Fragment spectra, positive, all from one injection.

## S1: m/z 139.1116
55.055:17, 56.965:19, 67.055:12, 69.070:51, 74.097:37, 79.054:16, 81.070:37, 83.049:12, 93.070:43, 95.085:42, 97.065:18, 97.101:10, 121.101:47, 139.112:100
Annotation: Ion formula C9H15O+; adduct and structure open. Retention 3.7 min.
Peak formulas, by exact mass: 139.112 C9H15O+ precursor; 121.101 C9H13+ (loss of H2O); 97.101 C7H13+ (loss of C2H2O); 97.065 C6H9O+ (loss of C3H6); 95.085 C7H11+ (loss of C2H4O); 93.070 C7H9+ (loss of C2H6O); 83.049 C5H7O+ (loss of C4H8); 81.070 C6H9+ (loss of C3H6O); 79.054 C6H7+ (loss of C3H8O); 69.070 C5H9+ (loss of C4H6O); 67.055 C5H7+ (loss of C4H8O); 55.055 C4H7+ (loss of C5H8O)

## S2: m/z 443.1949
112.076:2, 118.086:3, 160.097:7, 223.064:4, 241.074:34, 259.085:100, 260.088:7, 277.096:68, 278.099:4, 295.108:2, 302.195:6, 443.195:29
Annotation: Not annotated. Retention 3.7 min.

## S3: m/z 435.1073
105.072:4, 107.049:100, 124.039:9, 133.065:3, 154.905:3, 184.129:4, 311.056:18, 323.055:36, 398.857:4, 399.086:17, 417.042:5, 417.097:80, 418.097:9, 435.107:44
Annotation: Ion formula C24H19O8+; adduct and structure open. Retention 3.8 min.
Peak formulas, by exact mass: 435.107 C24H19O8+ precursor; 417.097 C24H17O7+ (loss of H2O); 399.086 C24H15O6+ (loss of 2 H2O); 323.055 C18H11O6+; 311.056 C17H11O6+; 107.049 C7H7O+

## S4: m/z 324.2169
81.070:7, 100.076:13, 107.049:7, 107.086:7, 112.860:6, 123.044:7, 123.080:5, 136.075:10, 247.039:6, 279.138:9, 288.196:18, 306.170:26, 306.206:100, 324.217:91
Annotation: C18H30NO4+; most likely C18H29NO4 as [M+H]+. No structure assigned. Retention 3.3 min.
Peak formulas, by exact mass: 324.217 C18H30NO4+ precursor; 306.206 C18H28NO3+ (loss of H2O); 288.196 C18H26NO2+ (loss of 2 H2O); 136.075 C8H10NO+; 123.080 C8H11O+; 123.044 C7H7O2+; 107.086 C8H11+; 107.049 C7H7O+; 100.076 C5H10NO+; 81.070 C6H9+

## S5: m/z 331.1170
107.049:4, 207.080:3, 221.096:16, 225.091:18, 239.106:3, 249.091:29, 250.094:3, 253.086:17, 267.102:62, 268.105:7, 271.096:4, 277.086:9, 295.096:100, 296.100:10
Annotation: C18H19O6+; most likely C18H18O6 as [M+H]+. No structure assigned. Retention 3.4 min.
Ranked candidates for C18H18O6 [M+H]+: O=C(O)CCc1ccc(O)c(-c2cc(CCC(=O)O)ccc2O)c1: 0.26; O=C(O)CCc1ccc(Oc2cc(CCC(=O)O)ccc2O)cc1: 0.08; other: 0.66
Peak formulas, by exact mass: 295.096 C18H15O4+ (loss of 2 H2O); 277.086 C18H13O3+ (loss of 3 H2O); 271.096 C16H15O4+ (loss of C2H4O2); 267.102 C17H15O3+ (loss of CH2O2 + H2O); 253.086 C16H13O3+ (loss of C2H6O3); 249.091 C17H13O2+ (loss of CH6O4); 225.091 C15H13O2+; 221.096 C16H13O+

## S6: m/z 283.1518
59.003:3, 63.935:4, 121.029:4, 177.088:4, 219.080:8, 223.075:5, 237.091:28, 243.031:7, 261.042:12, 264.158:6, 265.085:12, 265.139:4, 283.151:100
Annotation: No confident match or formula. Retention 3.1 min.

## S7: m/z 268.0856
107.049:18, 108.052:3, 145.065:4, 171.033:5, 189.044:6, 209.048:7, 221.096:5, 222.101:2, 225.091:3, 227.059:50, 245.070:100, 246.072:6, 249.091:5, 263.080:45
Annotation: Unknown. Retention 3.2 min.

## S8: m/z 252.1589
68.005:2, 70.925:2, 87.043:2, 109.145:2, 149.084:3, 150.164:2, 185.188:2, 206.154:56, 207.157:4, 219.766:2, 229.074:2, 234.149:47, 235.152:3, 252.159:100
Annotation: C14H22NO3+; most likely C14H21NO3 as [M+H]+. No structure assigned. Retention 3.0 min.
Ranked candidates for C14H21NO3 [M+H]+: CC(C)CC(NCCc1ccc(O)cc1)C(=O)O: 0.10; 8-(5-hydroxy-6-methyl-2-pyridinyl)octanoic acid, Cc1nc(CCCCCCCC(=O)O)ccc1O: 0.06; 2-[(2-hydroxy-2-phenylethyl)amino]-4-methylpentanoic acid, CC(C)CC(NCC(O)c1ccccc1)C(=O)O: 0.05; other: 0.79
Peak formulas, by exact mass: 252.159 C14H22NO3+ precursor; 234.149 C14H20NO2+ (loss of H2O); 206.154 C13H20NO+ (loss of CH2O2)

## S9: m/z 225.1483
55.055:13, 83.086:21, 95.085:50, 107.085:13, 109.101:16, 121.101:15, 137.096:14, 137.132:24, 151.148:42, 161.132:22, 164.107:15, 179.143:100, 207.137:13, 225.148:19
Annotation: C13H21O3+; most likely C13H20O3 as [M+H]+. No structure assigned. Retention 2.7 min.
Peak formulas, by exact mass: 225.148 C13H21O3+ precursor; 207.137 C13H19O2+ (loss of H2O); 179.143 C12H19O+ (loss of CH2O2); 161.132 C12H17+ (loss of CH2O2 + H2O); 151.148 C11H19+ (loss of C2H2O3); 137.132 C10H17+ (loss of C3H4O3); 137.096 C9H13O+ (loss of C4H8O2); 121.101 C9H13+; 109.101 C8H13+; 107.085 C8H11+; 95.085 C7H11+; 83.086 C6H11+; 55.055 C4H7+

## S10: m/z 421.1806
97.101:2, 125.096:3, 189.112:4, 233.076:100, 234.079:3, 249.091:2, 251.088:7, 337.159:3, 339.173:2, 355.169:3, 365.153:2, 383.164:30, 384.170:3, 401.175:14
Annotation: Unassigned. Retention 3.2 min.

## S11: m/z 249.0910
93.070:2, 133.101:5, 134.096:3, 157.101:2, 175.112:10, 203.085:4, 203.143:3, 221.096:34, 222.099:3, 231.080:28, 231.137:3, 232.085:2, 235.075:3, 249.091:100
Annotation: Ion formula C17H13O2+; adduct and structure open. Retention 3.3 min.
Peak formulas, by exact mass: 249.091 C17H13O2+ precursor; 235.075 C16H11O2+ (loss of CH2); 231.080 C17H11O+ (loss of H2O); 221.096 C16H13O+ (loss of CO); 203.085 C16H11+ (loss of CH2O2)

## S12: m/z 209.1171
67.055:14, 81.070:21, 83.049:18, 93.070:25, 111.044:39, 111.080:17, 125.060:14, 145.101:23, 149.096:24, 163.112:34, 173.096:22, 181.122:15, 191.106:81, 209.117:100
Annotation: Ion formula C12H17O3+; adduct and structure open. Retention 3.5 min.
Peak formulas, by exact mass: 209.117 C12H17O3+ precursor; 191.106 C12H15O2+ (loss of H2O); 181.122 C11H17O2+ (loss of CO); 173.096 C12H13O+ (loss of 2 H2O); 163.112 C11H15O+ (loss of CH2O2); 149.096 C10H13O+ (loss of C2H4O2); 145.101 C11H13+ (loss of CH2O2 + H2O); 125.060 C7H9O2+ (loss of C5H8O); 111.080 C7H11O+ (loss of C5H6O2); 111.044 C6H7O2+ (loss of C6H10O); 93.070 C7H9+; 83.049 C5H7O+; 81.070 C6H9+; 67.055 C5H7+

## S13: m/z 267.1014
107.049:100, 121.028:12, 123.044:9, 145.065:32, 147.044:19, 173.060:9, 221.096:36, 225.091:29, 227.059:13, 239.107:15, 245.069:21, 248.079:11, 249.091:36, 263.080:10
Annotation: Not annotated. Retention 3.2 min.

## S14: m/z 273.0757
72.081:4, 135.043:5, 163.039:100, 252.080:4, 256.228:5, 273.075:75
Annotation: Ion formula C15H13O5+; adduct and structure open. Retention 2.7 min.
Peak formulas, by exact mass: 273.075 C15H13O5+ precursor; 163.039 C9H7O3+; 135.043 C8H7O2+

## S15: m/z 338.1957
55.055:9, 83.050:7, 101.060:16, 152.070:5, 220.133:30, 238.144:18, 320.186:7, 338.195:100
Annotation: Ion formula C18H28NO5+; adduct and structure open. Retention 3.0 min.
Ranked candidates for C18H27NO5 [M+H]+: Neosarranicine, CC=C(C)C(=O)OC1CCN2CCC(COC(=O)C(=CC)CO)C12: 0.11; 3,6-tigloyloxy-7-hydroxytropane, CC=C(C)C(=O)OC1CC2C(O)C(OC(=O)C(C)=CC)C(C1)N2C: 0.06; other: 0.83
Peak formulas, by exact mass: 338.195 C18H28NO5+ precursor; 320.186 C18H26NO4+ (loss of H2O); 238.144 C13H20NO3+; 220.133 C13H18NO2+; 152.070 C8H10NO2+; 101.060 C5H9O2+; 83.050 C5H7O+; 55.055 C4H7+

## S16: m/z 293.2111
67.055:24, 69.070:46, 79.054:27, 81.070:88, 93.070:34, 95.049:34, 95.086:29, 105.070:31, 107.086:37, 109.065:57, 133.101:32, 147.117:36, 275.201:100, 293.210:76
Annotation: Ion formula C18H29O3+; adduct and structure open. Retention 3.5 min.
Ranked candidates for C18H28O3 [M+H]+: FA 18:4+1O, CCC=CCC1C(=O)C=CC1CCCCCCCC(=O)O: 0.10; other: 0.90
Peak formulas, by exact mass: 293.210 C18H29O3+ precursor; 275.201 C18H27O2+ (loss of H2O); 147.117 C11H15+; 133.101 C10H13+; 109.065 C7H9O+; 107.086 C8H11+; 105.070 C8H9+; 95.086 C7H11+; 95.049 C6H7O+; 93.070 C7H9+; 81.070 C6H9+; 79.054 C6H7+; 69.070 C5H9+; 67.055 C5H7+

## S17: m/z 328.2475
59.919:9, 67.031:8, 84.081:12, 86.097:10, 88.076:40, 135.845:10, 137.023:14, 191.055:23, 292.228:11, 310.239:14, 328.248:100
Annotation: Ion formula C18H34NO4+; adduct and structure open. Retention 3.1 min.
Peak formulas, by exact mass: 328.248 C18H34NO4+ precursor; 137.023 C7H5O3+; 88.076 C4H10NO+; 86.097 C5H12N+; 84.081 C5H10N+

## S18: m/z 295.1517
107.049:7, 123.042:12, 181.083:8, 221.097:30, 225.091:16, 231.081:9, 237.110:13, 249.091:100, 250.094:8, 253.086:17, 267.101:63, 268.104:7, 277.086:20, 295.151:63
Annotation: No confident match or formula. Retention 3.3 min.

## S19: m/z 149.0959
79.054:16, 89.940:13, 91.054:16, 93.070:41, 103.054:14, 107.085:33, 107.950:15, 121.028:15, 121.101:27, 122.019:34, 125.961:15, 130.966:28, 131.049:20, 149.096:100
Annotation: Ion formula C10H13O+; adduct and structure open. Retention 3.1 min.
Peak formulas, by exact mass: 149.096 C10H13O+ precursor; 121.101 C9H13+ (loss of CO); 107.085 C8H11+ (loss of C2H2O); 103.054 C8H7+ (loss of C2H6O); 93.070 C7H9+ (loss of C3H4O); 91.054 C7H7+ (loss of C3H6O); 79.054 C6H7+ (loss of C4H6O)

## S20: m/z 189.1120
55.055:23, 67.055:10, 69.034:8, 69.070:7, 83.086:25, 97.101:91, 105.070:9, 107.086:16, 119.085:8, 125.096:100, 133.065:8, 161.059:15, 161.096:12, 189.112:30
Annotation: C9H17O4+; most likely C9H16O4 as [M+H]+. No structure assigned. Retention 3.2 min.
Ranked candidates for C9H16O4 [M+H]+: Azelaic acid, O=C(O)CCCCCCCC(=O)O: 0.50; 3-ethylheptanedioic acid, CCC(CCCC(=O)O)CC(=O)O: 0.03; 3,4-dimethylheptanedioic acid, CC(CCC(=O)O)C(C)CC(=O)O: 0.03; other: 0.44
Peak formulas, by exact mass: 189.112 C9H17O4+ precursor; 125.096 C8H13O+ (loss of CH2O2 + H2O); 107.086 C8H11+ (loss of CH6O4); 105.070 C8H9+ (loss of CH8O4); 97.101 C7H13+ (loss of C2H4O4); 83.086 C6H11+; 69.070 C5H9+; 69.034 C4H5O+; 67.055 C5H7+; 55.055 C4H7+

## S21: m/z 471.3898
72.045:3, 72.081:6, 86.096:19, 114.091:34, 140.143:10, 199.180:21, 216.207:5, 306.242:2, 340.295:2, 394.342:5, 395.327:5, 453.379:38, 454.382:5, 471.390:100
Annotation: Best formula C25H50N4O4 as [M+H]+; not identified further. Retention 2.9 min.
Peak formulas, by exact mass: 471.390 C25H51N4O4+ precursor; 453.379 C25H49N4O3+ (loss of H2O); 395.327 C23H43N2O3+ (loss of C2H8N2O); 394.342 C23H44N3O2+ (loss of C2H7NO2); 340.295 C19H38N3O2+; 216.207 C11H26N3O+; 199.180 C11H23N2O+; 140.143 C9H18N+; 114.091 C6H12NO+; 86.096 C5H12N+; 72.081 C4H10N+; 72.045 C3H6NO+

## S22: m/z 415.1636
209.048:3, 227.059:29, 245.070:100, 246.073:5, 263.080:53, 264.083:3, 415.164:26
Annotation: No confident match or formula. Retention 3.2 min.

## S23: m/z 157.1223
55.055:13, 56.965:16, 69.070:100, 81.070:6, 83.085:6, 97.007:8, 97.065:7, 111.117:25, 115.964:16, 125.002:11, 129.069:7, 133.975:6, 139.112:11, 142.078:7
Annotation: C9H17O2+; most likely C9H16O2 as [M+H]+. No structure assigned. Retention 3.6 min.
Peak formulas, by exact mass: 139.112 C9H15O+ (loss of H2O); 111.117 C8H15+ (loss of CH2O2); 97.065 C6H9O+ (loss of C3H8O); 83.085 C6H11+ (loss of C3H6O2); 81.070 C6H9+ (loss of C3H8O2); 69.070 C5H9+ (loss of C4H8O2); 55.055 C4H7+

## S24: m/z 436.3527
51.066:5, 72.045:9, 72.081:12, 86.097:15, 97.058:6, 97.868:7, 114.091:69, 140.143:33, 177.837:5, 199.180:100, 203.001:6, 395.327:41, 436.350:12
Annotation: Level 4: C25H45N3O3 | [M+H]+. Retention 3.0 min.
Peak formulas, by exact mass: 436.350 C25H46N3O3+ precursor; 395.327 C23H43N2O3+ (loss of C2H3N); 199.180 C11H23N2O+; 140.143 C9H18N+; 114.091 C6H12NO+; 86.097 C5H12N+; 72.081 C4H10N+; 72.045 C3H6NO+

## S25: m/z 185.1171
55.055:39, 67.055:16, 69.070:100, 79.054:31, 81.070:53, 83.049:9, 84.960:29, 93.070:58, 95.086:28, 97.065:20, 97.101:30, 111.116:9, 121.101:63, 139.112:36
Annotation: Ion formula C10H17O3+; adduct and structure open. Retention 3.7 min.
Peak formulas, by exact mass: 139.112 C9H15O+ (loss of CH2O2); 121.101 C9H13+ (loss of CH2O2 + H2O); 111.116 C8H15+ (loss of C2H2O3); 97.101 C7H13+ (loss of C3H4O3); 97.065 C6H9O+ (loss of C4H8O2); 95.086 C7H11+ (loss of C3H6O3); 93.070 C7H9+ (loss of C3H8O3); 83.049 C5H7O+; 81.070 C6H9+; 79.054 C6H7+; 69.070 C5H9+; 67.055 C5H7+; 55.055 C4H7+

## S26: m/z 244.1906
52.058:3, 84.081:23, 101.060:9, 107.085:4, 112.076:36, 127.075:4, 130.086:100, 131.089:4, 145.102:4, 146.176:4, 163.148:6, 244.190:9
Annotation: C13H26NO3+; most likely C13H25NO3 as [M+H]+. No structure assigned. Retention 2.9 min.
Peak formulas, by exact mass: 244.190 C13H26NO3+ precursor; 163.148 C12H19+ (loss of CH7NO3); 145.102 C11H13+ (loss of C2H13NO3); 130.086 C6H12NO2+; 127.075 C7H11O2+; 112.076 C6H10NO+; 107.085 C8H11+; 101.060 C5H9O2+; 84.081 C5H10N+

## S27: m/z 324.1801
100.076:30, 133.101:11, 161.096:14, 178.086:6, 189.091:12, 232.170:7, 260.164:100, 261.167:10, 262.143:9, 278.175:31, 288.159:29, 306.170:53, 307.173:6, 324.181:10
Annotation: Ion formula C17H26NO5+; adduct and structure open. Retention 3.5 min.
Peak formulas, by exact mass: 324.181 C17H26NO5+ precursor; 306.170 C17H24NO4+ (loss of H2O); 288.159 C17H22NO3+ (loss of 2 H2O); 278.175 C16H24NO3+ (loss of CH2O2); 262.143 C15H20NO3+ (loss of C2H6O2); 260.164 C16H22NO2+ (loss of CH2O2 + H2O); 232.170 C15H22NO+ (loss of C2H4O4); 189.091 C12H13O2+; 178.086 C10H12NO2+; 161.096 C11H13O+; 133.101 C10H13+; 100.076 C5H10NO+

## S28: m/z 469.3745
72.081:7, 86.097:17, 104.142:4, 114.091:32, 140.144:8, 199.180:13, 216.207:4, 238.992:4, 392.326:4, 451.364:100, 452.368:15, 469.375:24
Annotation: Formula C25H48N4O4 ([M+H]+), rings plus double bonds: 4. No structure assigned. Retention 2.8 min.
Peak formulas, by exact mass: 469.375 C25H49N4O4+ precursor; 451.364 C25H47N4O3+ (loss of H2O); 199.180 C11H23N2O+; 140.144 C9H18N+; 114.091 C6H12NO+; 86.097 C5H12N+; 72.081 C4H10N+

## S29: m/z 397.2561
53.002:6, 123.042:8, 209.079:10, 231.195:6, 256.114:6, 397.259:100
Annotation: No annotation. Retention 3.7 min.

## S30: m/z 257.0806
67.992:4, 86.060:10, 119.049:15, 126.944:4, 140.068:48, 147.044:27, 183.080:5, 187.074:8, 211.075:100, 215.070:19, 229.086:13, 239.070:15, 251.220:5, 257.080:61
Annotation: Ion formula C15H13O4+; adduct and structure open. Retention 3.0 min.
Peak formulas, by exact mass: 257.080 C15H13O4+ precursor; 239.070 C15H11O3+ (loss of H2O); 229.086 C14H13O3+ (loss of CO); 215.070 C13H11O3+ (loss of C2H2O); 211.075 C14H11O2+ (loss of CH2O2); 187.074 C12H11O2+ (loss of C3H2O2); 183.080 C13H11O+ (loss of C2H2O3); 147.044 C9H7O2+; 119.049 C8H7O+

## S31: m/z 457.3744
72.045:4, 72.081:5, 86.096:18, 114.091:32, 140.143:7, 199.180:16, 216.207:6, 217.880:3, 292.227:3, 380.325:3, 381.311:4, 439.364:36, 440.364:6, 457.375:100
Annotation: Formula C24H48N4O4 ([M+H]+), rings plus double bonds: 3. No structure assigned. Retention 2.8 min.
Peak formulas, by exact mass: 457.375 C24H49N4O4+ precursor; 439.364 C24H47N4O3+ (loss of H2O); 381.311 C22H41N2O3+ (loss of C2H8N2O); 216.207 C11H26N3O+; 199.180 C11H23N2O+; 140.143 C9H18N+; 114.091 C6H12NO+; 86.096 C5H12N+; 72.081 C4H10N+; 72.045 C3H6NO+

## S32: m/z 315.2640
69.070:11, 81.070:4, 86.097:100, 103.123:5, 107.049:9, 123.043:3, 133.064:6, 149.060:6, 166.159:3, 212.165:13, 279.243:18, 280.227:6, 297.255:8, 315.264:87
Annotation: C17H35N2O3+; most likely C17H34N2O3 as [M+H]+. No structure assigned. Retention 3.6 min.
Ranked candidates for C17H34N2O3 [M+H]+: NCCCCCNC(=O)CCCCCCCCCCC(=O)O (in silico): 0.13; other: 0.87
Peak formulas, by exact mass: 315.264 C17H35N2O3+ precursor; 280.227 C17H30NO2+ (loss of H2O + NH3); 279.243 C17H31N2O+ (loss of 2 H2O); 212.165 C12H22NO2+; 149.060 C9H9O2+; 133.064 C9H9O+; 107.049 C7H7O+; 103.123 C5H15N2+; 86.097 C5H12N+; 69.070 C5H9+

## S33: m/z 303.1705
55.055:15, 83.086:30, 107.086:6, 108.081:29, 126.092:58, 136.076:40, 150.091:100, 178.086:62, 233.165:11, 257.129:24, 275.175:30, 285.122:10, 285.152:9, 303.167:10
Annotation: Ion formula C17H23N2O3+; adduct and structure open. Retention 3.7 min.
Peak formulas, by exact mass: 303.167 C17H23N2O3+ precursor; 275.175 C16H23N2O2+ (loss of CO); 257.129 C15H17N2O2+ (loss of C2H6O); 233.165 C14H21N2O+ (loss of C3H2O2); 178.086 C10H12NO2+; 150.091 C9H12NO+; 136.076 C8H10NO+; 126.092 C7H12NO+; 108.081 C7H10N+; 107.086 C8H11+; 83.086 C6H11+; 55.055 C4H7+

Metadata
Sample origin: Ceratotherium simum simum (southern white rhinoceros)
Instrument: Q Exactive
Study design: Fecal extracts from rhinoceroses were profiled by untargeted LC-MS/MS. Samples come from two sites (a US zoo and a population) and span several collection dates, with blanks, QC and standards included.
Material: feces
Latitude and longitude as deposited: 32.88 N, 117.23 W
Sex: female
Setting: zoo
Extract: methanol-water (1:1)
Health: healthy
Method: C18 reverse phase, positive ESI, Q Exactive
Data set: SD Zoo - Rhino fecal samples 2019
